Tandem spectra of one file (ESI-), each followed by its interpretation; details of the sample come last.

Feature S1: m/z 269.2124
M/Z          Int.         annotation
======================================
66.032       4
97.066       5            C6H9O-
251.202      3            C16H27O2- (H2O lost)
269.212      100          precursor
Interpretation: The ion is C16H29O3-. Estimated probability 0.93.

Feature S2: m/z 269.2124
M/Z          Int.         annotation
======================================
66.031       3
83.050       11           C5H7O-
99.082       4            C6H11O-
185.155      3            C11H21O2- (C5H8O lost)
225.223      7            C15H29O- (CO2 lost)
251.202      8            C16H27O2- (H2O lost)
269.212      100          precursor
Interpretation: The ion is C16H29O3-. Likely class: Fatty Acyls. Estimated probability 1.00.

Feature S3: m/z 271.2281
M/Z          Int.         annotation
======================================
66.031       4
85.066       4            C5H9O-
169.160      4            C11H21O-
225.223      9            C15H29O- (CH2O2 lost)
271.228      100          precursor
Interpretation: The ion is C16H31O3-. Estimated probability 1.00.

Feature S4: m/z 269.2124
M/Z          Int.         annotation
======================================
57.034       3            C3H5O-
59.013       24           C2H3O2-
71.013       5            C3H3O2-
197.192      10           C13H25O- (C3H4O2 lost)
269.212      100          precursor
Interpretation: The ion is C16H29O3-. Estimated probability 1.00.
